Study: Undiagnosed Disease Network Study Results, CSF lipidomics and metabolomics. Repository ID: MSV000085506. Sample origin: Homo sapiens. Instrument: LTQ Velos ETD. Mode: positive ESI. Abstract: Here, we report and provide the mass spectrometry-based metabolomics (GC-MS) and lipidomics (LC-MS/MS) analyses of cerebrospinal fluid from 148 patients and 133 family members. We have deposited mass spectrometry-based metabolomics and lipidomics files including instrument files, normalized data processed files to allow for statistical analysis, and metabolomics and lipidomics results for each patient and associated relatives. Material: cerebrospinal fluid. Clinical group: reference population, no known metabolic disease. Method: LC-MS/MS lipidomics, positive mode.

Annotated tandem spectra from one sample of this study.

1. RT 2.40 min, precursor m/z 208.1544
(208.1547 100) C9H22NO4+ precursor
(150.1129 5) C6H16NO3+
(146.1179 11) C7H16NO2+
(132.1022 2) C6H14NO2+
(114.0916 1) C6H12NO+
(96.0807 1) C6H10N+
-> Ion formula C9H22NO4+; adduct and structure open. (p = 1.00).
Chance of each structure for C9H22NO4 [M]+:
- 19% tris(2-hydroxyethyl)-(2-hydroxypropyl)azanium, CC(O)C[N+](CCO)(CCO)CCO
- 9% tris(2-hydroxyethyl)-(3-hydroxypropyl)azanium, OCCC[N+](CCO)(CCO)CCO
- 72% other

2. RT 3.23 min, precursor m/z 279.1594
(261.1846 2)
(220.9713 2)
(219.1497 2)
(174.1492 9)
(149.0236 100) C8H5O3+
(146.0636 18)
-> C16H23O4+; most likely C16H22O4 as [M+H]+. No structure assigned. Class: Benzene and substituted derivatives. (p = 0.92).
Chance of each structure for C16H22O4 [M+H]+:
- 13% Dibutyl phthalate, CCCCOC(=O)c1ccccc1C(=O)OCCCC
- 5% Diisobutyl phthalate, CC(C)COC(=O)c1ccccc1C(=O)OCC(C)C
- 4% Octyl hydrogen phthalate, CCCCCCCCOC(=O)c1ccccc1C(=O)O
- 78% other

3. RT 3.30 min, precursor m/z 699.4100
(681.1710 10)
(641.2595 6)
(639.2206 8)
(614.7822 8)
(599.3028 39) C40H40FN2O2+
(581.3684 26)
(567.3505 29)
(500.2994 7)
(499.2650 100) C36H35O2+
(485.2214 64) C33H29N2O2+
(459.2605 7)
(416.1565 8) C28H19FN3+
(402.1407 24) C27H17FN3+
(299.1872 6)
(298.1630 94) C19H21FNO+
(284.1166 99) C19H14N3+
(216.0263 44)
(202.0493 10)
-> Level 4: C45H51FN4O2 | [M+H]+.

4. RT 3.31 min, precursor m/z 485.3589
(485.3593 100) C26H49N2O6+ precursor
(424.3065 1) C24H42NO5+
(385.2703 3) C20H37N2O5+
(302.1969 8) C15H28NO5+
(184.1699 11) C11H22NO+
(128.1072 1) C7H14NO+
(123.1170 1) C9H15+
(102.0913 12) C5H12NO+
-> C26H49N2O6+; most likely C26H48N2O6 as [M+H]+. No structure assigned. Class: Piperidines. (p = 0.99).
Chance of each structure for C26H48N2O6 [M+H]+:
- 49% CC1(C)CC(OC(=O)CCC(=O)OC2CC(C)(C)N(CCO)C(C)(C)C2)CC(C)(C)N1CCO
- 5% CCON1C(C)(C)CC(OC(=O)CCC(=O)OC2CC(C)(C)N(OCC)C(C)(C)C2)CC1(C)C
- 46% other

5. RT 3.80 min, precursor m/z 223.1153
(223.1156 100) C13H19OS+ precursor
(205.1051 29) C13H17S+
(177.0737 34) C11H13S+
(176.0658 3)
(172.1251 24)
(171.1174 2)
(164.9579 1)
(163.0581 59) C10H11S+
(151.0580 11) C9H11S+
-> C13H19OS+; most likely C13H18OS as [M+H]+. No structure assigned. Class: Thiophenols. (p = 0.92)

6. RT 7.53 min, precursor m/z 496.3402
(496.3416 25) C24H51NO7P+ precursor
(478.3304 11) C24H49NO6P+
(313.2745 3)
(286.1777 4) C11H29NO5P+
(285.1745 6)
(268.1671 13) C11H27NO4P+
(267.1636 15)
(258.1104 2)
(184.0737 100) C5H15NO4P+
(104.1070 44) C5H14NO+
-> Level 3: LPC 16:0 | C24H50NO7P | [M+H]+.

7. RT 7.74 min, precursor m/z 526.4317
(470.1211 6)
(327.2017 30) C14H31O8+
(283.1753 6) C12H27O7+
(239.1497 6) C10H23O6+
(227.2002 2)
(221.1384 4)
(195.1229 3)
(177.1124 28)
(133.0862 100)
-> C27H60NO8+; most likely C27H56O8 as [M+NH4]+. No structure assigned. Class: Organooxygen compounds. (p = 0.98).
Chance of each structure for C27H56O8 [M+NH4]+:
- 17% CCCCCCCCCCCCCOCCOCCOCCOCCOCCOCCOCCO
- 9% CCCCCCCCCCCC(C)OCCOCCOCCOCCOCCOCCOCCO (in silico)
- 74% other

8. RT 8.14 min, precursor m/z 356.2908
(356.2917 79) C19H38N3O3+ precursor
(228.2329 4)
(146.0929 100) C5H12N3O2+
(128.0822 7) C5H10N3O+
(104.0708 12) C4H10NO2+
-> C19H38N3O3+; most likely C19H37N3O3 as [M+H]+. No structure assigned. (p = 0.98).
Chance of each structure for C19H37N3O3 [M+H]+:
- 15% CCCCCCCCCCCCCC(=O)NC(=N)N(C)CC(=O)OC (in silico)
- 85% other

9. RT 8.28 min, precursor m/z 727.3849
(727.3944 6)
(683.7929 5)
(669.3328 100) C36H42FN8O4+
(641.0285 4)
(613.2708 77) C32H34FN8O4+
(557.2070 12) C28H26FN8O4+
(556.0905 5)
(550.6270 4)
(525.1592 8)
(505.6140 4)
(369.1824 35)
(337.2610 6)
(271.0627 4)
(239.8275 4)
(180.1681 5)
(131.0506 4)
-> Level 4: C38H47FN10O4 | [M+H]+.

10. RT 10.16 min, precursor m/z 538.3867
(538.3872 26) C27H57NO7P+ precursor
(520.3773 12) C27H55NO6P+
(355.3213 3)
(258.1106 3)
(184.0737 100) C5H15NO4P+
(104.1070 46) C5H14NO+
-> Lipid: LPC 19:0 (C27H56NO7P, [M+H]+). The spectrum gives chain length, not branching or attachment site.

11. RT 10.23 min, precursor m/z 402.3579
(402.3586 100) C23H48NO4+ precursor
(384.3482 5) C23H46NO3+
(283.2638 2)
(269.2480 62) C17H33O2+
(174.1492 92) C9H20NO2+
(156.1387 16) C9H18NO+
(116.1071 2)
-> C23H48NO4+; most likely C23H47NO4 as [M+H]+. No structure assigned. (p = 0.98)

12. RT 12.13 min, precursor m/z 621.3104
(621.3118 100) C33H51O7P2+ precursor
(565.2496 7) C29H43O7P2+
(509.1869 54) C25H35O7P2+
(453.1241 25) C21H27O7P2+
(433.1552 27) C19H31O7P2+
(397.0611 4) C17H19O7P2+
(377.0924 4) C15H23O7P2+
(335.1781 18)
(297.1259 3)
(279.1153 28)
(271.2064 28) C19H27O+
(243.1751 5) C17H23O+
(223.0525 20) C11H12O3P+
(215.1436 15) C15H19O+
(213.1644 6) C16H21+
(193.0417 4)
(159.0808 5) C11H11O+
(147.1173 3) C11H15+
-> C33H51O7P2+; most likely C33H50O7P2 as [M+H]+. No structure assigned. Class: Benzene and substituted derivatives. (p = 0.96).
Chance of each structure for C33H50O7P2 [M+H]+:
- 30% CC(C)(C)c1ccc(OP2OCC3(CO2)COP(=O)(Oc2ccc(C(C)(C)C)cc2C(C)(C)C)OC3)c(C(C)(C)C)c1
- 4% CC(C)(C)c1ccc(OP2(=O)OCC3(CO2)COP(=O)(c2ccc(C(C)(C)C)cc2C(C)(C)C)OC3)c(C(C)(C)C)c1 (in silico)
- 66% other

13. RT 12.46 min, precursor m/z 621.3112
(621.3114 100) C33H51O7P2+ precursor
(565.2488 8) C29H43O7P2+
(509.1866 57) C25H35O7P2+
(453.1241 26) C21H27O7P2+
(433.1550 27) C19H31O7P2+
(397.0619 4) C17H19O7P2+
(377.0924 4) C15H23O7P2+
(335.1779 22)
(279.1151 30)
(271.2062 35) C19H27O+
(243.1747 6) C17H23O+
(241.1952 3) C18H25+
(223.0525 23) C11H12O3P+
(215.1436 18) C15H19O+
(213.1643 7) C16H21+
(193.0417 4)
(159.0808 6) C11H11O+
(147.1172 3) C11H15+
-> C33H51O7P2+; most likely C33H50O7P2 as [M+H]+. No structure assigned. Class: Benzene and substituted derivatives. (p = 0.96).
Chance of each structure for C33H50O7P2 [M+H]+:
- 30% CC(C)(C)c1ccc(OP2OCC3(CO2)COP(=O)(Oc2ccc(C(C)(C)C)cc2C(C)(C)C)OC3)c(C(C)(C)C)c1
- 4% CC(C)(C)c1ccc(OP2(=O)OCC3(CO2)COP(=O)(c2ccc(C(C)(C)C)cc2C(C)(C)C)OC3)c(C(C)(C)C)c1 (in silico)
- 66% other

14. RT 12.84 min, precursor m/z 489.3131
(433.2509 26) C25H38O4P+
(377.1884 100) C21H30O4P+
(321.1254 20) C17H22O4P+
-> C29H46O4P+; most likely C29H45O4P as [M+H]+. No structure assigned. (p = 0.92).
Chance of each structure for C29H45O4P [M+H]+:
- 37% bis(2,4-ditert-butylphenyl) methyl phosphate, COP(=O)(Oc1ccc(C(C)(C)C)cc1C(C)(C)C)Oc1ccc(C(C)(C)C)cc1C(C)(C)C
- 63% other

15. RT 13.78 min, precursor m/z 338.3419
(338.3432 100) C22H44NO+ precursor
(321.3163 38) C22H41O+
(303.3058 36) C22H39+
(177.1645 7) C13H21+
(163.1488 9) C12H19+
(156.1389 7) C9H18NO+
(149.1331 12) C11H17+
(142.1232 8) C8H16NO+
(135.1174 13) C10H15+
(128.1075 11) C7H14NO+
(123.1173 7) C9H15+
(121.1016 9) C9H13+
(114.0917 11) C6H12NO+
(111.1171 12) C8H15+
(109.1015 10) C8H13+
(100.0758 6)
(97.1013 16) C7H13+
(95.0856 10)
-> C22H43NO, seen as [M+H]+: FA 22:1 amide. Double-bond position and branching are not determined.

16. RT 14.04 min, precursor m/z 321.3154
(321.3155 100) C22H41O+ precursor
(303.3053 20) C22H39+
(191.1799 1) C14H23+
(177.1642 2) C13H21+
(163.1485 2) C12H19+
(151.1485 2) C11H19+
(149.1326 4) C11H17+
(137.1330 3) C10H17+
(135.1172 5) C10H15+
(125.1328 2) C9H17+
(125.0963 1) C8H13O+
(123.1171 5) C9H15+
(121.1013 4) C9H13+
(111.1169 8) C8H15+
(111.0806 2) C7H11O+
(109.1013 8) C8H13+
(97.1011 10) C7H13+
(95.0854 7) C7H11+
-> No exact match. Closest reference: Lactobacillic acid, CCCCCCC1CC1CCCCCCCCCC(=O)O ([M+H-H2O]+ 279.2682), shifted by +42.0470 (+C3H6). That gives C22H41O+.

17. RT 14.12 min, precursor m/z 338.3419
(338.3427 100) C22H44NO+ precursor
(321.3158 33) C22H41O+
(303.3053 33) C22H39+
(163.1484 7) C12H19+
(156.1387 5) C9H18NO+
(149.1328 10) C11H17+
(142.1231 7) C8H16NO+
(139.1120 5) C9H15O+
(135.1171 11) C10H15+
(128.1073 9) C7H14NO+
(123.1171 7) C9H15+
(121.1014 8) C9H13+
(114.0915 11) C6H12NO+
(111.1170 10) C8H15+
(109.1013 10) C8H13+
(100.0757 6)
(97.1011 15) C7H13+
(95.0855 10)
-> C22H43NO, seen as [M+H]+: FA 22:1 amide.

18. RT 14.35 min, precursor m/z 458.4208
(458.4216 100) C27H56NO4+ precursor
(440.4113 5) C27H54NO3+
(325.3110 97) C21H41O2+
(174.1493 33) C9H20NO2+
(156.1388 6) C9H18NO+
-> C27H56NO4+; most likely C27H55NO4 as [M+H]+. No structure assigned. Class: Fatty Acyls. (p = 0.94).
Chance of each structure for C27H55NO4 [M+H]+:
- 10% CCCCCCCCCCCCCCCCCC(=O)OC(C)CN(CC(C)O)CC(C)O (in silico)
- 90% other

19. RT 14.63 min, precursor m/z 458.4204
(458.4216 100) C27H56NO4+ precursor
(440.4113 6) C27H54NO3+
(325.3110 54) C21H41O2+
(174.1493 94) C9H20NO2+
(156.1387 14) C9H18NO+
(116.1072 2)
(98.0964 2)
-> C27H56NO4+; most likely C27H55NO4 as [M+H]+. No structure assigned. Class: Fatty Acyls. (p = 0.94).
Chance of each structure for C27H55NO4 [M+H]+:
- 10% CCCCCCCCCCCCCCCCCC(=O)OC(C)CN(CC(C)O)CC(C)O (in silico)
- 90% other

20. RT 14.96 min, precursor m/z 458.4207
(458.4216 100) C27H56NO4+ precursor
(440.4113 6) C27H54NO3+
(325.3111 67) C21H41O2+
(174.1493 74) C9H20NO2+
(156.1387 13) C9H18NO+
(116.1072 2)
(98.0964 2)
-> C27H56NO4+; most likely C27H55NO4 as [M+H]+. No structure assigned. Class: Fatty Acyls. (p = 0.94).
Chance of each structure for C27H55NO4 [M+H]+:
- 10% CCCCCCCCCCCCCCCCCC(=O)OC(C)CN(CC(C)O)CC(C)O (in silico)
- 90% other

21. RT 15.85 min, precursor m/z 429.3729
(429.3739 56) C29H49O2+ precursor
(411.3633 4) C29H47O+
(401.3426 6) C27H45O2+
(303.2328 5) C20H31O2+
(289.2169 5) C19H29O2+
(275.2012 4) C18H27O2+
(261.1855 3)
(247.1698 4) C16H23O2+
(233.1543 6) C15H21O2+
(219.1385 11) C14H19O2+
(205.1229 15) C13H17O2+
(201.1280 4)
(191.1072 11) C12H15O2+
(177.0915 9) C11H13O2+
(175.1122 5) C12H15O+
(165.0914 100) C10H13O2+
(163.1124 18) C11H15O+
(149.0965 6) C10H13O+
-> Ion formula C29H49O2+; adduct and structure open. Class: Prenol lipids. (p = 0.98)

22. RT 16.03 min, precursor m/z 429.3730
(429.3736 51) C29H49O2+ precursor
(411.3635 4)
(401.3419 5) C27H45O2+
(371.1629 11)
(341.0185 4)
(303.2325 5) C20H31O2+
(289.2167 5) C19H29O2+
(275.2004 4)
(233.1540 6) C15H21O2+
(219.1383 11) C14H19O2+
(205.1229 15) C13H17O2+
(201.1275 4)
(191.1071 10) C12H15O2+
(177.0915 9) C11H13O2+
(175.1122 6) C12H15O+
(165.0914 100) C10H13O2+
(163.1122 17) C11H15O+
(149.0964 7) C10H13O+
-> Ion formula C29H49O2+; adduct and structure open. (p = 0.97)

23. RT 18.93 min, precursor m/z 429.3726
(429.3740 38) C29H49O2+ precursor
(411.3634 3)
(401.3426 5) C27H45O2+
(303.2328 4) C20H31O2+
(289.2169 4) C19H29O2+
(275.2012 3)
(261.1856 3)
(247.1700 4)
(233.1543 6) C15H21O2+
(219.1385 11) C14H19O2+
(205.1229 15) C13H17O2+
(201.1279 4)
(191.1072 11) C12H15O2+
(177.0915 10) C11H13O2+
(175.1122 6) C12H15O+
(165.0914 100) C10H13O2+
(163.1123 17) C11H15O+
(149.0965 7) C10H13O+
-> Ion formula C29H49O2+; adduct and structure open. Class: Prenol lipids. (p = 0.98)

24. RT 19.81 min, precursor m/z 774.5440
(390.2773 25)
(385.2746 100)
(310.3106 3)
(292.3004 17) C20H38N+
(186.0777 3)
(185.0774 8)
(184.0737 43) C5H15NO4P+
(145.1015 5) C11H13+
(133.1013 5) C10H13+
(131.0858 6) C10H11+
(121.1012 4) C9H13+
(119.0856 6) C9H11+
(117.0700 4)
(107.0855 4) C8H11+
(105.0698 6) C8H9+
(95.0856 4) C7H11+
(93.0698 7) C7H9+
(91.0541 6) C7H7+
-> Ion formula C45H77NO7P+; adduct and structure open. Class: Glycerophospholipids. (p = 0.99)

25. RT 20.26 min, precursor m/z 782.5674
(782.5682 7) C42H82NNaO8P+ precursor
(723.4948 21) C39H73NaO8P+
(599.5018 71)
(577.5200 55)
(467.2541 5) C23H41NaO6P+
(441.2382 3)
(265.2530 3)
(184.0738 2)
(146.9820 100) C2H5NaO4P+
(95.0854 2)
-> Lipid PC 34:1 (C42H82NO8P, [M+Na]+); chains and positions are not fixed. (p = 0.97)

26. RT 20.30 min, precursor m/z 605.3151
(605.3179 37) C33H51O6P2+ precursor
(493.1919 6)
(417.1604 4)
(361.0973 7)
(343.0871 10)
(335.1783 37) C19H28O3P+
(297.1259 15)
(281.1306 4)
(279.1153 100)
(271.2065 57) C19H27O+
(243.1750 11) C17H23O+
(241.0632 8)
(225.0682 4)
(223.0526 28) C11H12O3P+
(215.1437 30) C15H19O+
(213.1644 12) C16H21+
(193.0418 9)
(159.0809 10) C11H11O+
-> [M+H]+, C33H50O6P2, CC(C)(C)c1ccc(OP2OCC3(CO2)COP(Oc2ccc(C(C)(C)C)cc2C(C)(C)C)OC3)c(C(C)(C)C)c1, Bis (2,4-di-tert-butylphenyl) pentaerythritol diphosphite [level 2]

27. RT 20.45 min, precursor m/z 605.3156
(605.3177 46) C33H51O6P2+ precursor
(549.2528 4)
(493.1920 8)
(417.1603 4)
(361.0970 6)
(343.0867 10)
(335.1781 45) C19H28O3P+
(297.1259 13)
(279.1152 100)
(271.2063 58) C19H27O+
(243.1750 11) C17H23O+
(241.0631 8)
(223.0525 25) C11H12O3P+
(215.1436 29) C15H19O+
(213.1643 14) C16H21+
(197.1333 4)
(193.0418 9)
(159.0808 9) C11H11O+
-> [M+H]+, C33H50O6P2, CC(C)(C)c1ccc(OP2OCC3(CO2)COP(Oc2ccc(C(C)(C)C)cc2C(C)(C)C)OC3)c(C(C)(C)C)c1, Bis (2,4-di-tert-butylphenyl) pentaerythritol diphosphite [level 2]

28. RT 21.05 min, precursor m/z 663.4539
(608.3965 25)
(607.3932 3) C38H56O4P+
(552.3336 82)
(551.3304 20) C34H48O4P+
(496.2706 100)
(495.2674 42) C30H40O4P+
(440.2076 12)
(439.2044 8) C26H32O4P+
-> C42H63O4P, [M+H]+: Tris(2,4-di-tert-butylphenyl)phosphate or an isomer (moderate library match). CC(C)(C)c1ccc(OP(=O)(Oc2ccc(C(C)(C)C)cc2C(C)(C)C)Oc2ccc(C(C)(C)C)cc2C(C)(C)C)c(C(C)(C)C)c1

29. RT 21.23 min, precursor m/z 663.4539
(608.3964 24)
(607.3935 3) C38H56O4P+
(552.3332 80)
(551.3300 19) C34H48O4P+
(496.2704 100)
(495.2667 42) C30H40O4P+
(440.2074 13)
(439.2035 7) C26H32O4P+
-> Formula C42H63O4P, ion [M+H]+. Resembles Tris(2,4-di-tert-butylphenyl)phosphate (CC(C)(C)c1ccc(OP(=O)(Oc2ccc(C(C)(C)C)cc2C(C)(C)C)Oc2ccc(C(C)(C)C)cc2C(C)(C)C)c(C(C)(C)C)c1) but not peak for peak; possibly an isomer. Compound class: Organic acids and derivatives > Organic phosphoric acids and derivatives.
